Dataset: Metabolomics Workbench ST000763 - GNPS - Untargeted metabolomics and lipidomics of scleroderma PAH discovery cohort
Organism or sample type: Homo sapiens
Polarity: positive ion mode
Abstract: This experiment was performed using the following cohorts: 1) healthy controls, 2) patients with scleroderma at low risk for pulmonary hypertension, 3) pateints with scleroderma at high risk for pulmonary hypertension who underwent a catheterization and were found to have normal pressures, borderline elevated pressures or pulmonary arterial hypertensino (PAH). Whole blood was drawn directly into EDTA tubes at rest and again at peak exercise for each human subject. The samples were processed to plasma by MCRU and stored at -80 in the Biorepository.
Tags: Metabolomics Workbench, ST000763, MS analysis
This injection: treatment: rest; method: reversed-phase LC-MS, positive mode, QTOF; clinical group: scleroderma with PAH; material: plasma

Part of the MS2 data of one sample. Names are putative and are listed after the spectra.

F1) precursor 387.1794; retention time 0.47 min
strong (>30%): 105.071 [C8H9+] 387.181 [C22H27O6+ precursor]
medium (5-30%): 121.065 [C8H9O+]
weak (<5%): 77.040 79.055 119.049 147.064 267.124 [C14H19O5+ (C8H8O lost)] 281.102 369.172
F2) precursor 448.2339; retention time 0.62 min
strong (>30%): 133.065 [C9H9O+] 297.134 [C15H21O6+ (C9H13NO lost)] 431.207 [C24H31O7+ (NH3 lost)]
medium (5-30%): 279.122 [C15H19O5+ (C9H15NO2 lost)] 413.203 448.233 [C24H34NO7+ precursor]
weak (<5%): 105.071 129.053 151.075 [C9H11O2+] 431.310
F3) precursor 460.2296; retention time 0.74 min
strong (>30%): 119.086 [C9H11+] 415.212 [C24H31O6+ (CH3NO lost)] 443.206 [C25H31O7+ (NH3 lost)]
medium (5-30%): 135.080 [C9H11O+] 281.138 [C15H21O5+ (C10H13NO2 lost)]
weak (<5%): 107.086 133.065 147.065 295.117 397.202
F4) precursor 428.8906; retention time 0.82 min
strong (>30%): 98.985 208.953 [C3H8Cl2O4P+] 318.923 428.890 [C9H16Cl6O4P+ precursor]
medium (5-30%): 119.086 [C9H11+] 133.100 313.120 369.180
weak (<5%): 149.095 327.145
F5) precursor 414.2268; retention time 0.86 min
strong (>30%): 119.086 [C9H11+] 263.128 [C15H19O4+ (C9H13NO lost)] 397.203 [C24H29O5+ (NH3 lost)] 414.229 [C24H32NO5+ precursor]
medium (5-30%): 107.085 [C8H11+] 133.065 [C9H9O+] 135.080 [C9H11O+] 207.101 [C12H15O3+]
weak (<5%): 129.055 [C6H9O3+] 247.133 [C15H19O3+ (C9H13NO2 lost)]
F6) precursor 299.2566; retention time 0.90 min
strong (>30%): 281.250 [C18H33O2+ (H2O lost)] 299.258 [C18H35O3+ precursor]
medium (5-30%): 149.129 161.135 187.002 239.134 243.065 245.228 [C18H29+ (3 H2O lost)] 263.231 282.170
F7) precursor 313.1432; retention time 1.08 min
strong (>30%): 91.055 [C7H7+] 149.023 [C8H5O3+ (C11H16O lost)] 205.085 [C12H13O3+ (C7H8O lost)] 313.143 [C19H21O4+ precursor]
medium (5-30%): 239.070 [C15H11O3+ (C4H10O lost)]
weak (<5%): 65.042 121.029 253.154
F8) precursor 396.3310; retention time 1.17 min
strong (>30%): 379.304 [C20H43O6+ (NH3 lost)] 396.331 [C20H46NO6+ precursor]
medium (5-30%): 88.112 89.062 100.111 133.087 [C6H13O3+] 177.113 [C8H17O4+] 239.149 [C10H23O6+ (C10H23N lost)]
weak (<5%): 229.222 361.225
F9) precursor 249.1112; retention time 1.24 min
strong (>30%): 133.064 [C9H9O+ (C5H8O3 lost)]
medium (5-30%): 105.071 [C8H9+ (C6H8O4 lost)] 249.111 [C14H17O4+ precursor]
weak (<5%): 69.037 77.039 124.087 143.086 151.079 166.130 231.099
F10) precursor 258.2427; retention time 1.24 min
strong (>30%): 230.248 [C14H32NO+ (CO lost)] 258.242 [C15H32NO2+ precursor]
medium (5-30%): 240.232 [C15H30NO+ (H2O lost)]
weak (<5%): 57.072 62.064 71.088 98.978 157.018 181.084 212.237 [C14H30N+ (CH2O2 lost)]
F11) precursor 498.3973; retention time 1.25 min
strong (>30%): 327.202 [C14H31O8+ (C11H25N lost)] 498.401 [C25H56NO8+ precursor]
medium (5-30%): 133.088 177.111 [C8H17O4+] 481.374 [C25H53O8+ (NH3 lost)]
weak (<5%): 89.062 102.130 221.133 283.172 372.979
F12) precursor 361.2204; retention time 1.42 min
strong (>30%): 129.019 [C5H5O4+] 185.081 [C9H13O4+ (C9H20O3 lost)] 259.155 [C13H23O5+ (C5H10O2 lost)] 361.223 [C18H33O7+ precursor]
medium (5-30%): 111.009 [C5H3O3+] 139.003 287.149 [C14H23O6+ (C4H10O lost)] 326.273
weak (<5%): 133.065 [C9H9O+] 157.012 [C6H5O5+]
F13) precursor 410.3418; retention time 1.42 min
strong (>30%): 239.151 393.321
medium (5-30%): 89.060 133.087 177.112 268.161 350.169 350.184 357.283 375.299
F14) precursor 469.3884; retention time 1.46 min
strong (>30%): 415.357 [C28H47O2+ (3 H2O lost)] 433.368 [C28H49O3+ (2 H2O lost)] 469.390 [C28H53O5+ precursor]
medium (5-30%): 291.231 349.166 349.345 [C24H45O+ (C4H8O4 lost)] 367.357 [C24H47O2+ (C4H6O3 lost)] 397.345 [C28H45O+ (H8O4 lost)] 409.243 451.380 [C28H51O4+ (H2O lost)]
F15) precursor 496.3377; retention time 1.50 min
strong (>30%): 184.071 478.328 [C24H49NO6P+ (H2O lost)] 496.337 [C24H51NO7P+ precursor]
medium (5-30%): 86.096 [C5H12N+] 104.106 [C5H14NO+] 124.998 258.109 [C8H21NO6P+] 313.273 [C19H37O3+ (C5H14NO4P lost)]
weak (<5%): 419.256 494.762
F16) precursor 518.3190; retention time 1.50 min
strong (>30%): 459.248 [C21H41NaO7P+ (C3H9N lost)] 518.320 [C24H50NNaO7P+ precursor]
medium (5-30%): 104.106 [C5H14NO+] 146.981 [C2H5NaO4P+] 313.273 [C19H37O3+]
weak (<5%): 86.096 [C5H12N+] 415.223 516.668
F17) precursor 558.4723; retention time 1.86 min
strong (>30%): 281.247 [C18H33O2+] 317.269 [C18H37O4+] 558.472 [C32H64NO6+ precursor]
medium (5-30%): 225.187 [C14H25O2+] 263.236 [C18H31O+] 299.260 [C18H35O3+] 417.302 505.428 [C32H57O4+ (2 H2O + NH3 lost)] 523.440 [C32H59O5+ (H2O + NH3 lost)] 541.450 [C32H61O6+ (NH3 lost)]
F18) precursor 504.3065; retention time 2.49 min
strong (>30%): 461.265 [C21H43NaO7P+ (C2H5N lost)] 504.305 [C23H48NNaO7P+ precursor]
medium (5-30%): 341.307 [C21H41O3+ (C2H7NNaO4P lost)] 443.258 [C21H41NaO6P+ (C2H7NO lost)]
weak (<5%): 149.020 322.021 377.092 378.094 421.229 434.158
F19) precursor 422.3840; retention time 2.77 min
strong (>30%): 319.285 [C18H39O4+ (C5H13NO lost)] 405.360 [C23H49O5+ (NH3 lost)] 422.383 [C23H52NO5+ precursor]
medium (5-30%): 88.113 89.062 149.021 151.096 [C6H15O4+] 321.211 405.247
weak (<5%): 257.245
F20) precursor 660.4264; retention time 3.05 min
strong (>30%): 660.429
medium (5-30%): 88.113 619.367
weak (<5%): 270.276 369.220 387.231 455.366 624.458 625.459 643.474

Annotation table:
F1 (387.1794): Composition C22H27O6+; not identified further.
F2 (448.2339): Ion C24H34NO7+, likely [M+NH4]+ of C24H30O7; structure open.
F3 (460.2296): Ion C25H34NO7+, likely [M+NH4]+ of C25H30O7; structure open. Confidence 0.94.
F4 (428.8906): Best ion formula, uncertain: C9H16Cl6O4P+. Confidence 0.79.
F5 (414.2268): Composition C24H32NO5+; not identified further.
F6 (299.2566): Ion C18H35O3+, likely [M+H]+ of C18H34O3; structure open.
Chance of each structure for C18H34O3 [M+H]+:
10-Oxooctadecanoic acid, CCCCCCCCC(=O)CCCCCCCCC(=O)O (16%)
FA 18:1+1O, CCCCCCCCC1OC1CCCCCCCC(=O)O (7%)
9-Oxooctadecanoic acid, CCCCCCCCCC(=O)CCCCCCCC(=O)O (4%)
8-oxo-octadecanoic acid, CCCCCCCCCCC(=O)CCCCCCC(=O)O (4%)
something else (69%)
F7 (313.1432): Composition C19H21O4+; not identified further. Class: Benzene and substituted derivatives. Confidence 1.00.
F8 (396.3310): Ion C20H46NO6+, likely [M+NH4]+ of C20H42O6; structure open. Class: Organooxygen compounds.
Chance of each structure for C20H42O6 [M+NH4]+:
2-[2-[2-[2-(2-decoxyethoxy)ethoxy]ethoxy]ethoxy]ethanol, CCCCCCCCCCOCCOCCOCCOCCOCCO (35%)
CC(C)CCCCCCCOCCOCCOCCOCCOCCO (11%)
CCCCCCC(C)CCOCCOCCOCCOCCOCCO (5%)
CCCCC(C)CCCCOCCOCCOCCOCCOCCO (5%)
CCCCCCCC(C)COCCOCCOCCOCCOCCO (5%)
something else (39%)
F9 (249.1112): Composition C14H17O4+; not identified further.
F10 (258.2427): Ion C15H32NO2+, likely [M+H]+ of C15H31NO2; structure open.
F11 (498.3973): Composition C25H56NO8+; not identified further.
F12 (361.2204): Composition C18H33O7+; not identified further. Class: Carboxylic acids and derivatives. Confidence 1.00.
F13 (410.3418): Unassigned.
F14 (469.3884): Ion C28H53O5+, likely [M+H]+ of C28H52O5; structure open. Confidence 0.87.
F15 (496.3377): C24H50NO7P, seen as [M+H]+: LPC 16:0.
F16 (518.3190): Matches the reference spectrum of LPC 16:0: C24H50NO7P, ion [M+Na]+.
F17 (558.4723): Best ion formula, uncertain: C32H64NO6+. Confidence 0.89.
F18 (504.3065): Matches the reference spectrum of LPE 18:0: C23H48NO7P, ion [M+Na]+.
F19 (422.3840): Ion C23H52NO5+, likely [M+NH4]+ of C23H48O5; structure open.
F20 (660.4264): Unassigned.
